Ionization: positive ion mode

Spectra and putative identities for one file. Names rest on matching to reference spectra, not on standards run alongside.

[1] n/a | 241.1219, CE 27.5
152.0618,4%; 153.0697,22% <C12H9+>; 165.0697,22% <C13H9+>; 166.0775,7%; 167.0855,8% <C13H11+>; 180.0930,31% <C14H12+•>; 181.0646,30% <C13H9O+>; 190.0777,4%; 195.0803,7% <C14H11O+>; 195.1167,44% <C15H15+>; 198.0673,11% <C13H10O2+•>; 199.0750,9% <C13H11O2+>; 205.1011,5% <C16H13+>; 208.0876,25% <C15H12O+•>; 212.0816,5%; 223.1114,100% <C16H15O+>; 226.0944,16%; 241.1212,84% <precursor>
Result: Ion C16H17O2+, likely [M+H]+ of C16H16O2; structure open.
Possible structures for C16H16O2 [M+H]+ (probability): 0.15 8,8-dimethyl-6,7-dihydro-5H-phenanthrene-3,4-dione, CC1(C)CCCc2c1ccc1c2C(=O)C(=O)C=C1 | 0.08 3,6,9-trimethyl-5,6-dihydro-4H-phenalene-1,2-dione, CC1=C2CCC(C)c3ccc(C)c(c32)C(=O)C1=O | 0.77 not listed

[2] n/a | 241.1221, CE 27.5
171.0804,5% <C12H11O+>; 181.0646,4% <C13H9O+>; 184.0518,6%; 197.0596,3%; 198.0673,100% <C13H10O2+•>; 199.0750,28% <C13H11O2+>; 213.1271,7% <C15H17O+>; 241.1220,24% <precursor>
Result: Ion formula C16H17O2+; adduct and structure open.

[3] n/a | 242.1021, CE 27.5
75.0448,67% <C3H7O2+>; 81.0339,3%; 82.0295,3%; 98.9758,6%; 116.9859,5%; 122.0601,8% <C7H8NO+>; 124.0396,4%; 135.0318,13% <C7H5NO2+•>; 150.0549,40% <C8H8NO2+>; 163.0265,25% <C8H5NO3+•>; 167.0577,8%; 178.0498,100% <C9H8NO3+>; 180.0657,3%; 182.0807,7% <C9H12NO3+>; 195.0526,6%; 210.0762,47% <C10H12NO4+>
Result: Ion C11H16NO5+, likely [M+H]+ of C11H15NO5; structure open.

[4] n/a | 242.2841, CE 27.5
58.0659,5%; 100.1124,17% <C6H14N+>; 130.1587,5% <C8H20N+>; 142.1589,52% <C9H20N+>; 184.2060,9% <C12H26N+>; 186.2215,14% <C12H28N+>; 242.2841,100% <precursor>
Result: [M]+, C16H36N, CCCC[N+](CCCC)(CCCC)CCCC, Tetrabutylammonium [level 2]. Class: Organic nitrogen compounds / Organonitrogen compounds.

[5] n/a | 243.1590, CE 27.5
69.0706,35% <C5H9+>; 81.0705,40% <C6H9+>; 95.0860,45% <C7H11+>; 97.0652,68% <C6H9O+>; 105.0703,37% <C8H9+>; 107.0857,61% <C8H11+>; 109.1015,32% <C8H13+>; 119.0857,32% <C9H11+>; 121.1014,100% <C9H13+>; 123.0806,72% <C8H11O+>; 125.0962,35% <C8H13O+>; 137.0965,35% <C9H13O+>; 147.1171,43% <C11H15+>; 149.0963,47% <C10H13O+>; 161.1327,41% <C12H17+>; 163.1116,35% <C11H15O+>; 207.1382,32% <C13H19O2+>; 243.1590,100% <precursor>
Result: Ion C13H23O4+, likely [M+H]+ of C13H22O4; structure open.
